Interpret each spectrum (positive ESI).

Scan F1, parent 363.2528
(327.2320 100) [C22H31O2+ (2 H2O lost)]; (253.1952 46) [C19H25+]; (345.2428 42) [C22H33O3+ (H2O lost)]; (159.1170 31) [C12H15+]; (299.2372 30) [C21H31O+ (CH2O2 + H2O lost)]; (271.2058 25) [C19H27O+ (C3H8O3 lost)];
(281.2266 25) [C21H29+ (CH6O4 lost)]; (309.2212 15) [C22H29O+ (3 H2O lost)]; (161.1331 14); (121.1016 14); (147.1170 13); (145.1013 12) [C11H13+];
(363.2526 12) [precursor]; (133.1016 12) [C10H13+]; (81.0706 11) [C6H9+]; (107.0861 10) [C8H11+]; (135.1172 10) [C10H15+]; (105.0704 9);
(175.1483 9); (119.0858 8) [C9H11+]; (95.0861 7) [C7H11+]; (291.2105 7) [C22H27+ (H8O4 lost)]
-> Level 3: related to the [M+H]+ ion of Nor-3k, 7a-COOH, CC(CC(=O)O)C1CCC2C3C(O)CC4CC(=O)CCC4(C)C3CCC12C, with -CH2 (-14.0157 Da). Ion C22H35O4+, neutral C22H34O4. The formula is firmer than the structure. RT 274 s.

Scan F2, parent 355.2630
(355.2634 100) [precursor]; (159.1170 13) [C12H15+]; (81.0705 13) [C6H9+]; (213.1639 12) [C16H21+]; (105.0703 10) [C8H9+]; (161.1326 10) [C12H17+];
(133.1014 10) [C10H13+]; (147.1169 9) [C11H15+]; (93.0704 9) [C7H9+]; (107.0859 9) [C8H11+]; (145.1013 8) [C11H13+]; (135.1171 7) [C10H15+];
(119.0860 7) [C9H11+]; (199.1480 7) [C15H19+]; (337.2528 6) [C24H33O+ (H2O lost)]; (95.0862 6) [C7H11+]; (131.0857 6) [C10H11+]; (121.1015 6);
(185.1327 5) [C14H17+]; (319.2416 5) [C24H31+ (2 H2O lost)]; (173.1328 5) [C13H17+]; (227.1792 4) [C17H23+]
-> The ion is C24H35O2+. Possibly formed in the source. (p = 1.00). RT 284 s.

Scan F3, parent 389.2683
(389.2688 100) [precursor]; (353.2476 56) [C24H33O2+ (2 H2O lost)]; (371.2582 38) [C24H35O3+ (H2O lost)]; (335.2372 27) [C24H31O+ (3 H2O lost)]; (159.1169 12) [C12H15+]; (157.1012 11) [C12H13+];
(147.1169 11) [C11H15+]; (95.0861 10) [C7H11+]; (145.1013 10) [C11H13+]; (135.1169 8) [C10H15+]; (317.2265 8) [C24H29+ (H8O4 lost)]; (175.1119 8) [C12H15O+];
(107.0859 8) [C8H11+]; (81.0705 7) [C6H9+]; (121.1015 7); (211.1481 7) [C16H19+]; (177.1276 7) [C12H17O+]; (133.1012 7) [C10H13+];
(343.2635 7) [C23H35O2+ (CH2O2 lost)]; (105.0703 6) [C8H9+]; (119.0860 6) [C9H11+]; (173.1325 6) [C13H17+]
-> The ion is C24H37O4+. Likely class: Steroids and steroid derivatives. (p = 1.00). RT 307 s.

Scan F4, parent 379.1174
(183.0290 100) [C8H7O5+]; (285.0758 92) [C16H13O5+ (C6H6O lost)]; (165.0184 87) [C8H5O4+]; (273.0759 54) [C15H13O5+]; (379.1176 47) [precursor]; (107.0496 21) [C7H7O+];
(153.0184 8) [C7H5O4+]; (191.0341 8) [C10H7O4+]; (147.0441 7) [C9H7O2+]; (259.0591 5); (121.0651 4); (179.0339 3);
(141.0182 2)
-> The ion is C22H19O6+. (p = 1.00). RT 308 s.

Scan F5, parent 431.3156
(395.2946 100) [C27H39O2+ (2 H2O lost)]; (413.3053 82) [C27H41O3+ (H2O lost)]; (253.1951 48) [C19H25+]; (95.0861 46) [C7H11+]; (211.1486 38) [C16H19+]; (255.2106 33) [C19H27+];
(141.0912 31) [C8H13O2+]; (159.1167 26) [C12H15+]; (271.2053 24) [C19H27O+]; (377.2846 23) [C27H37O+ (3 H2O lost)]; (145.1017 21) [C11H13+]; (147.1169 21) [C11H15+];
(161.1328 20) [C12H17+]; (107.0860 19) [C8H11+]; (157.1014 18) [C12H13+]; (109.1015 17) [C8H13+]; (270.1978 17) [C19H26O+•]; (199.1481 17) [C15H19+];
(209.1328 15) [C16H17+]; (81.0707 15) [C6H9+]; (349.1978 14); (105.0705 14) [C8H9+]
-> The ion is C27H43O4+. Likely class: Steroids and steroid derivatives. (p = 0.99). RT 275 s.

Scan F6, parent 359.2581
(341.2477 100) [C23H33O2+ (H2O lost)]; (359.2592 30) [precursor]; (323.2374 26) [C23H31O+ (2 H2O lost)]; (159.1170 24) [C12H15+]; (171.1169 18) [C13H15+]; (173.1329 16) [C13H17+];
(161.1324 15) [C12H17+]; (281.2265 15) [C21H29+ (C2H6O3 lost)]; (147.1168 15) [C11H15+]; (145.1012 12) [C11H13+]; (121.1016 11); (119.0858 11) [C9H11+];
(133.1015 11) [C10H13+]; (213.1638 11) [C16H21+]; (305.2260 10) [C23H29+ (3 H2O lost)]; (233.1542 10) [C15H21O2+]; (107.0858 10) [C8H11+]; (199.1486 10) [C15H19+];
(185.1324 10) [C14H17+]; (105.0703 10) [C8H9+]; (197.1330 10) [C15H17+]; (137.0596 8) [C8H9O2+]
-> The ion is C23H35O3+. (p = 1.00). RT 271 s.

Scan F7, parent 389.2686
(353.2478 100) [C24H33O2+ (2 H2O lost)]; (371.2583 77) [C24H35O3+ (H2O lost)]; (335.2371 34) [C24H31O+ (3 H2O lost)]; (389.2693 27) [precursor]; (157.1014 17) [C12H13+]; (211.1485 16) [C16H19+];
(159.1171 15) [C12H15+]; (145.1013 15) [C11H13+]; (95.0861 15) [C7H11+]; (317.2268 13) [C24H29+ (H8O4 lost)]; (147.1169 12) [C11H15+]; (197.1329 11) [C15H17+];
(81.0706 11) [C6H9+]; (107.0859 11) [C8H11+]; (171.1169 10) [C13H15+]; (133.1015 10) [C10H13+]; (93.0705 10) [C7H9+]; (199.1485 9) [C15H19+];
(105.0703 9) [C8H9+]; (185.1327 9) [C14H17+]; (131.0857 9) [C10H11+]; (183.1170 8) [C14H15+]
-> The ion is C24H37O4+. (p = 1.00). RT 283 s.

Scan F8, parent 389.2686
(353.2477 100) [C24H33O2+ (2 H2O lost)]; (371.2582 71) [C24H35O3+ (H2O lost)]; (335.2368 34) [C24H31O+ (3 H2O lost)]; (389.2682 14) [precursor]; (159.1170 13) [C12H15+]; (145.1012 12) [C11H13+];
(95.0862 11) [C7H11+]; (147.1167 10) [C11H15+]; (245.1533 10) [C16H21O2+]; (107.0862 10) [C8H11+]; (197.1328 9) [C15H17+]; (271.1698 9) [C18H23O2+];
(157.1012 9) [C12H13+]; (121.1017 9); (135.1167 8) [C10H15+]; (119.0856 7) [C9H11+]; (185.1322 7) [C14H17+]; (81.0705 7) [C6H9+];
(93.0704 7) [C7H9+]; (317.2266 7) [C24H29+ (H8O4 lost)]; (105.0704 6) [C8H9+]; (225.1638 6) [C17H21+]
-> The ion is C24H37O4+. (p = 1.00). RT 301 s.

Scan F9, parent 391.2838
(355.2632 100) [C24H35O2+ (2 H2O lost)]; (159.1169 29) [C12H15+]; (337.2525 24) [C24H33O+ (3 H2O lost)]; (373.2737 20) [C24H37O3+ (H2O lost)]; (161.1325 16) [C12H17+]; (147.1169 14) [C11H15+];
(213.1638 11) [C16H21+]; (173.1326 11) [C13H17+]; (135.1169 10) [C10H15+]; (145.1012 10) [C11H13+]; (319.2420 10) [C24H31+ (H8O4 lost)]; (81.0705 9) [C6H9+];
(133.1013 9) [C10H13+]; (199.1483 9) [C15H19+]; (109.1016 8) [C8H13+]; (95.0860 8) [C7H11+]; (107.0860 7) [C8H11+]; (121.1015 7);
(105.0703 7) [C8H9+]; (119.0858 7) [C9H11+]; (175.1482 6) [C13H19+]; (149.1325 6) [C11H17+]
-> Likely formula C24H38O4 ([M+H]+, ion C24H39O4+). (p = 0.80). RT 288 s.
Structure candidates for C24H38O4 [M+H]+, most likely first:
- CC(CCC(=O)O)C1CCC2C3CC(=O)C4CC(O)CCC4(C)C3CCC12C 0.09
- 3beta,7beta-Dihydroxychol-5-en-24-oic Acid, CC(CCC(=O)O)C1CCC2C3C(O)C=C4CC(O)CCC4(C)C3CCC12C 0.05
- something else 0.86

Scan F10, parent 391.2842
(355.2633 100) [C24H35O2+ (2 H2O lost)]; (373.2739 45) [C24H37O3+ (H2O lost)]; (159.1170 38) [C12H15+]; (337.2526 24) [C24H33O+ (3 H2O lost)]; (105.0703 14) [C8H9+]; (133.1014 13) [C10H13+];
(161.1326 12) [C12H17+]; (145.1013 12) [C11H13+]; (147.1169 11) [C11H15+]; (173.1327 10) [C13H17+]; (391.2844 10) [precursor]; (81.0705 9) [C6H9+];
(319.2422 9) [C24H31+ (H8O4 lost)]; (199.1483 9) [C15H19+]; (213.1639 9) [C16H21+]; (135.1169 8) [C10H15+]; (107.0859 7) [C8H11+]; (131.0857 7) [C10H11+];
(95.0860 7) [C7H11+]; (121.1015 6); (185.1326 6) [C14H17+]; (119.0859 6) [C9H11+]
-> Likely formula C24H38O4 ([M+H]+, ion C24H39O4+). (p = 0.81). RT 299 s.
Structure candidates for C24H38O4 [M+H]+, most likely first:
- CC(CCC(=O)O)C1CCC2C3CC(=O)C4CC(O)CCC4(C)C3CCC12C 0.09
- 3beta,7beta-Dihydroxychol-5-en-24-oic Acid, CC(CCC(=O)O)C1CCC2C3C(O)C=C4CC(O)CCC4(C)C3CCC12C 0.05
- something else 0.86

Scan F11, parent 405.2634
(351.2321 100) [C24H31O2+ (3 H2O lost)]; (387.2531 96) [C24H35O4+ (H2O lost)]; (369.2425 88) [C24H33O3+ (2 H2O lost)]; (333.2212 45) [C24H29O+ (H8O4 lost)]; (405.2650 24) [precursor]; (323.2366 18) [C23H31O+ (CH6O4 lost)];
(271.2058 17) [C19H27O+]; (253.1956 17) [C19H25+]; (305.2264 16) [C23H29+]; (328.2353 14); (346.2459 12); (159.1172 12) [C12H15+];
(145.1014 11) [C11H13+]; (241.1584 11) [C17H21O+]; (341.2484 11) [C23H33O2+ (CH2O2 + H2O lost)]; (157.1020 10) [C12H13+]; (227.1442 10) [C16H19O+]; (121.1021 10);
(95.0861 9) [C7H11+]; (209.1333 9) [C16H17+]; (325.2180 8); (171.1175 8) [C13H15+]
-> Likely formula C24H36O5 ([M+H]+, ion C24H37O5+). (p = 0.84). RT 286 s.
Structure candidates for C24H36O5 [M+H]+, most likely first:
- 12alpha-hydroxy-3,7-diketocholanic acid, CC(CCC(=O)O)C1CCC2C3C(=O)CC4CC(=O)CCC4(C)C3CC(O)C12C 0.15
- 3alpha,12alpha-Dihydroxy-6-oxo-5beta-chol-7-en-24-oic Acid, CC(CCC(=O)O)C1CCC2C3=CC(=O)C4CC(O)CCC4(C)C3CC(O)C21C 0.09
- 6,7-diketolithocholic acid, CC(CCC(=O)O)C1CCC2C3C(=O)C(=O)C4CC(O)CCC4(C)C3CCC12C 0.04
- 3alpha-Hydroxy-1,7-dioxo-5beta-cholan-24-oic Acid, CC(CCC(=O)O)C1CCC2C3C(=O)CC4CC(O)CC(=O)C4(C)C3CCC12C 0.04
- 2beta,3beta-Dihydroxy-6-oxo-5alpha-chol-7-en-24-oic acid, CC(CCC(=O)O)C1CCC2C3=CC(=O)C4CC(O)C(O)CC4(C)C3CCC21C 0.03
- something else 0.65

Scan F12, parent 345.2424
(327.2321 100) [C22H31O2+ (H2O lost)]; (253.1952 76) [C19H25+ (C3H8O3 lost)]; (345.2427 19) [precursor]; (159.1170 15) [C12H15+]; (145.1013 14) [C11H13+]; (171.1169 9) [C13H15+];
(309.2214 8) [C22H29O+ (2 H2O lost)]; (271.2058 8) [C19H27O+ (C3H6O2 lost)]; (147.1171 7) [C11H15+]; (143.0857 7); (217.1225 7) [C14H17O2+]; (254.2032 7);
(107.0860 6) [C8H11+]; (281.2265 6); (245.1539 5) [C16H21O2+]; (251.1797 5); (157.1013 5) [C12H13+]; (173.1327 5) [C13H17+];
(231.1381 5); (135.1169 5) [C10H15+]; (133.1014 5) [C10H13+]; (121.1014 5)
-> Level 3: related to the [M+H]+ ion of androstanedione, CC12CCC3C(CCC4CC(=O)CCC43C)C1CCC2=O, with +C3H4O (+56.0262 Da). Formula C22H32O3, [M+H]+. The formula is firmer than the structure. RT 287 s.

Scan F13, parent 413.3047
(413.3057 100) [precursor]; (395.2952 23) [C27H39O2+ (H2O lost)]; (95.0861 23) [C7H11+]; (159.1172 22) [C12H15+]; (255.2113 22) [C19H27+]; (213.1640 17) [C16H21+];
(81.0706 16); (161.1328 16) [C12H17+]; (147.1169 16) [C11H15+]; (342.2522 15); (105.0704 13) [C8H9+]; (119.0858 13) [C9H11+];
(253.1955 13) [C19H25+]; (173.1328 12) [C13H17+]; (93.0704 11); (109.1015 11) [C8H13+]; (201.1642 11) [C15H21+]; (133.1013 10) [C10H13+];
(185.1329 10) [C14H17+]; (199.1487 10) [C15H19+]; (121.1014 9); (145.1013 9) [C11H13+]
-> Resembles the [M+H-2H2O]+ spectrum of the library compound (COC(=O)CCC(C)C1CCC2(O)C3C(O)CC4CC(O)CCC4(C)C3CCC12C, m/z 387.2894); the precursor differs by +C2H2. Ion formula C27H41O3+. Treat the relationship as a lead only. RT 294 s.

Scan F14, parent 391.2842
(355.2634 100) [C24H35O2+ (2 H2O lost)]; (373.2739 39) [C24H37O3+ (H2O lost)]; (159.1171 28) [C12H15+]; (337.2527 23) [C24H33O+ (3 H2O lost)]; (161.1327 11) [C12H17+]; (147.1169 11) [C11H15+];
(133.1015 11) [C10H13+]; (173.1327 10) [C13H17+]; (145.1012 10) [C11H13+]; (105.0704 10) [C8H9+]; (213.1641 9) [C16H21+]; (149.0235 9) [C8H5O3+];
(391.2835 9) [precursor]; (199.1482 9) [C15H19+]; (319.2421 9) [C24H31+ (H8O4 lost)]; (255.2110 8) [C19H27+]; (81.0705 8) [C6H9+]; (107.0859 8) [C8H11+];
(95.0861 8) [C7H11+]; (135.1171 8) [C10H15+]; (331.2636 7) [C22H35O2+ (C2H4O2 lost)]; (93.0704 6) [C7H9+]
-> Likely formula C24H38O4 ([M+H]+, ion C24H39O4+). (p = 0.80). RT 304 s.
Structure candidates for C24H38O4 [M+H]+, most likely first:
- CC(CCC(=O)O)C1CCC2C3CC(=O)C4CC(O)CCC4(C)C3CCC12C 0.09
- 3beta,7beta-Dihydroxychol-5-en-24-oic Acid, CC(CCC(=O)O)C1CCC2C3C(O)C=C4CC(O)CCC4(C)C3CCC12C 0.05
- something else 0.86

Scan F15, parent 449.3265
(395.2948 100) [C27H39O2+ (3 H2O lost)]; (378.1540 79); (413.3047 60) [C27H41O3+ (2 H2O lost)]; (243.0875 46); (211.1483 37) [C16H19+]; (253.1950 31);
(271.2064 30) [C19H27O+]; (159.1167 24) [C12H15+]; (95.0862 20) [C7H11+]; (147.1173 15) [C11H15+]; (213.1644 14) [C16H21+]; (161.1325 14) [C12H17+];
(145.1017 14) [C11H13+]; (270.1990 14) [C19H26O+•]; (255.2113 13) [C19H27+]; (431.3107 13); (107.0859 12) [C8H11+]; (121.1013 11);
(209.1336 10) [C16H17+]; (129.0698 10) [C10H9+]; (81.0707 10) [C6H9+]; (197.1325 10) [C15H17+]
-> The ion is C27H45O5+. (p = 0.98). RT 275 s.
Structure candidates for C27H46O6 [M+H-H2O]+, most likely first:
- CC(CCCC(C)C1C(O)CC2C3C(O)CC4CC(O)CCC4(C)C3CC(O)C21C)C(=O)O 0.12
- something else 0.88

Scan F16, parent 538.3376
(148.0606 100) [C5H10NO4+]; (130.0501 42) [C5H8NO3+]; (84.0450 24) [C4H6NO+]; (102.0554 21) [C4H8NO2+]; (502.3193 18); (148.0039 16);
(355.2632 11) [C24H35O2+]; (319.2421 10); (337.2536 8); (484.3084 7); (159.1167 4) [C12H15+]; (147.1167 4) [C11H15+];
(95.0863 4); (161.1333 3); (173.1341 3); (119.0864 3); (149.0961 2); (330.9827 2);
(133.1015 2); (223.1477 2)
-> Likely formula C29H47NO8 ([M+H]+, ion C29H48NO8+). (p = 0.95). RT 272 s.

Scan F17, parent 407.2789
(353.2476 100) [C24H33O2+ (3 H2O lost)]; (371.2583 81) [C24H35O3+ (2 H2O lost)]; (389.2686 29) [C24H37O4+ (H2O lost)]; (255.2106 27) [C19H27+]; (335.2365 25) [C24H31O+ (H8O4 lost)]; (159.1171 20) [C12H15+];
(253.1955 18); (147.1167 14) [C11H15+]; (95.0863 14) [C7H11+]; (145.1013 14) [C11H13+]; (107.0859 12) [C8H11+]; (211.1481 12) [C16H19+];
(185.1332 11) [C14H17+]; (157.1012 11) [C12H13+]; (199.1481 10) [C15H19+]; (81.0705 10) [C6H9+]; (307.2407 9); (173.1325 9) [C13H17+];
(133.1015 8) [C10H13+]; (121.1016 8); (105.0704 8) [C8H9+]; (197.1326 8) [C15H17+]
-> Likely formula C24H38O5 ([M+H]+, ion C24H39O5+). Likely class: Steroids and steroid derivatives. (p = 0.78). RT 274 s.

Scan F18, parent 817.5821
(355.2633 100) [C24H35O2+]; (373.2738 58) [C24H37O3+]; (337.2527 17) [C24H33O+]; (159.1170 16) [C12H15+]; (391.2844 13) [C24H39O4+]; (161.1325 7) [C12H17+];
(319.2420 7) [C24H31+]; (145.1012 6) [C11H13+]; (147.1171 6) [C11H15+]; (105.0703 5) [C8H9+]; (173.1327 5) [C13H17+]; (133.1012 4) [C10H13+];
(213.1641 4) [C16H21+]; (199.1483 4) [C15H19+]; (81.0705 4); (135.1169 4); (107.0860 3); (175.1483 3);
(207.1382 3); (95.0861 3); (149.1326 3); (241.1952 3)
-> The ion is C48H81O10+. (p = 1.00). RT 300 s.
Structure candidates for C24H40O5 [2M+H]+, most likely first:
- Muricholic acid, CC(CCC(=O)O)C1CCC2C3C(O)C(O)C4CC(O)CCC4(C)C3CCC12C 0.30
- something else 0.70

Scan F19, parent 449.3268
(395.2947 100) [C27H39O2+ (3 H2O lost)]; (271.2057 69) [C19H27O+]; (413.3054 62) [C27H41O3+ (2 H2O lost)]; (253.1952 60); (211.1485 34) [C16H19+]; (255.2117 24) [C19H27+];
(159.1163 19) [C12H15+]; (107.0858 18) [C8H11+]; (145.1015 17) [C11H13+]; (95.0860 15) [C7H11+]; (273.2208 15) [C19H29O+]; (157.1013 15) [C12H13+];
(239.1798 15) [C18H23+]; (377.2850 15) [C27H37O+ (H8O4 lost)]; (81.0706 14) [C6H9+]; (131.0855 14) [C10H11+]; (209.1327 13) [C16H17+]; (121.1013 13);
(109.1015 13) [C8H13+]; (147.1169 12) [C11H15+]; (161.1324 12) [C12H17+]; (289.2158 12) [C19H29O2+]
-> The ion is C27H45O5+. (p = 1.00). RT 269 s.
Structure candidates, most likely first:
- CC(CCCC(C)C1C(O)CC2C3C(O)CC4CC(O)CCC4(C)C3CC(O)C21C)C(=O)O as [M+H-H2O]+ 0.15
- 7beta,12alpha-Dihydroxy-3-oxo-5beta-cholestan-26-oic acid, CC(CCCC(C)C1CCC2C3C(O)CC4CC(=O)CCC4(C)C3CC(O)C12C)C(=O)O as [M+H]+ 0.07
- something else 0.78

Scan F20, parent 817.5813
(355.2633 100) [C24H35O2+]; (373.2739 51) [C24H37O3+]; (337.2526 19) [C24H33O+]; (159.1170 14) [C12H15+]; (161.1325 7) [C12H17+]; (319.2424 6) [C24H31+];
(147.1169 6) [C11H15+]; (173.1327 5) [C13H17+]; (135.1170 4); (213.1639 4); (199.1483 3); (145.1013 3);
(109.1016 3); (207.1379 3); (121.1015 3); (175.1483 3); (81.0705 3); (133.1013 3);
(95.0861 3); (391.2847 3); (255.2106 3); (185.1326 3)
-> The ion is C48H81O10+. (p = 1.00). RT 294 s.
Structure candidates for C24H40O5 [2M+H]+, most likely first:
- Muricholic acid, CC(CCC(=O)O)C1CCC2C3C(O)C(O)C4CC(O)CCC4(C)C3CCC12C 0.30
- something else 0.70

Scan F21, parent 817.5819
(355.2632 100) [C24H35O2+]; (373.2743 87) [C24H37O3+]; (337.2530 12) [C24H33O+]; (245.1538 8) [C16H21O2+]; (355.3048 7); (147.1173 6) [C11H15+];
(145.1010 6) [C11H13+]; (159.1170 5) [C12H15+]; (213.1654 5); (391.2830 5); (215.1793 5) [C16H23+]; (319.2416 5) [C24H31+];
(356.2699 5); (283.2413 5); (173.1328 4) [C13H17+]; (413.4835 4); (116.0711 4); (135.1167 4) [C10H15+];
(571.8463 4); (246.0614 4); (119.0857 4); (315.7885 4)
-> The ion is C48H81O10+. (p = 1.00). RT 309 s.
Structure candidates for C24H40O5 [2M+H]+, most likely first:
- cholic acid, CC(CCC(=O)O)C1CCC2C3C(O)CC4CC(O)CCC4(C)C3CC(O)C12C 0.30
- something else 0.70

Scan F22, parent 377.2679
(341.2477 100) [C23H33O2+ (2 H2O lost)]; (323.2372 14) [C23H31O+ (3 H2O lost)]; (281.2262 13) [C21H29+ (C2H8O4 lost)]; (213.1638 13) [C16H21+]; (359.2580 11) [C23H35O3+ (H2O lost)]; (159.1170 9) [C12H15+];
(171.1170 9) [C13H15+]; (213.1283 7); (305.2264 7) [C23H29+ (H8O4 lost)]; (231.1382 6) [C15H19O2+]; (199.1480 6) [C15H19+]; (161.1326 6) [C12H17+];
(119.0859 5) [C9H11+]; (133.1013 5) [C10H13+]; (185.1326 5) [C14H17+]; (279.2107 5) [C21H27+ (C2H10O4 lost)]; (147.1170 5) [C11H15+]; (173.1324 5) [C13H17+];
(107.0859 4) [C8H11+]; (145.1013 4) [C11H13+]; (105.0703 4) [C8H9+]; (93.0704 3)
-> Level 2: C23H38O5 | [M+H-H2O]+ | CC(CC(=O)O)C1CCC2C3C(O)CC4CC(O)CCC4(C)C3CC(O)C12C. RT 291 s.

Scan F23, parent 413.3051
(395.2950 100) [C27H39O2+ (H2O lost)]; (413.3056 55) [precursor]; (95.0861 53); (253.1954 50) [C19H25+]; (211.1484 31) [C16H19+]; (141.0911 27) [C8H13O2+];
(252.1873 23) [C19H24+•]; (255.2106 21) [C19H27+]; (271.2055 21) [C19H27O+]; (145.1012 21) [C11H13+]; (81.0705 21); (159.1170 19) [C12H15+];
(377.2839 18) [C27H37O+ (2 H2O lost)]; (107.0860 17) [C8H11+]; (147.1168 16) [C11H15+]; (161.1323 16) [C12H17+]; (270.1979 15); (171.1170 15) [C13H15+];
(133.1016 15) [C10H13+]; (239.1803 14) [C18H23+]; (173.1325 14) [C13H17+]; (97.1018 14)
-> Level 3: related to the [M+H-2H2O]+ ion of Anhydroscymnol, CC(CCC1OCC1CO)C1CCC2C3C(O)CC4CC(O)CCC4(C)C3CC(O)C12C, with -H2 (-2.0157 Da). Ion formula C27H41O3+. The formula is firmer than the structure. May be an in-source fragment of F19. RT 269 s.

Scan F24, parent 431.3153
(413.3056 100) [C27H41O3+ (H2O lost)]; (255.2106 84) [C19H27+]; (395.2951 60) [C27H39O2+ (2 H2O lost)]; (253.1952 45) [C19H25+]; (85.0655 42) [C5H9O+]; (159.1170 32) [C12H15+];
(141.0916 29) [C8H13O2+]; (95.0863 29) [C7H11+]; (147.1169 25) [C11H15+]; (81.0705 24) [C6H9+]; (107.0861 24) [C8H11+]; (336.2396 23);
(354.2510 22); (105.0705 21) [C8H9+]; (187.1485 21) [C14H19+]; (121.1014 20); (211.1487 18) [C16H19+]; (157.0860 17) [C8H13O3+];
(213.1637 17) [C16H21+]; (131.0860 16) [C10H11+]; (239.1791 16) [C18H23+]; (109.1016 16) [C8H13+]
-> The ion is C27H43O4+. Likely class: Steroids and steroid derivatives. (p = 0.99). RT 303 s.

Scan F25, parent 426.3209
(373.2740 100) [C24H37O3+ (2 H2O + NH3 lost)]; (355.2635 82) [C24H35O2+ (H9NO3 lost)]; (337.2535 11) [C24H33O+ (H11NO4 lost)]; (165.0914 10); (147.1170 8) [C11H15+]; (215.1792 7) [C16H23+];
(213.1644 6) [C16H21+]; (309.2578 6); (161.1327 6) [C12H17+]; (159.1173 6) [C12H15+]; (381.1854 6); (319.2424 5);
(133.1012 5) [C10H13+]; (107.0860 5) [C8H11+]; (135.1169 5); (81.0706 5) [C6H9+]; (175.1482 5); (121.1018 5);
(149.1328 5); (95.0861 4) [C7H11+]; (199.1480 4) [C15H19+]; (109.1018 4) [C8H13+]
-> Tentative: cholic acid (C24H40O5, [M+NH4]+), C12CC(O)CCC1(C)C1CC(O)C3(C)C(C(C)CCC(=O)O)CCC3C1C(O)C2, or a close isomer. RT 307 s.

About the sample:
Source: Mus musculus
Mass spectrometer: Q Exactive
Study design: Mice were fed normal, iron-deficient or iron-supplemented (0.6% Fe) diets for about two months, then all were returned to normal diet. Fecal pellets were collected over time to see how iron availability changes the fecal metabolome.
This injection: health: healthy; extract: methanol-water (4:1); time: day 75; material: feces; method: C18 reverse phase, ESI positive, Q Exactive, microflow; diet phase: returned to normal diet; treatment: normal diet (control)
Study: 09182020 Mouse diet study microflow
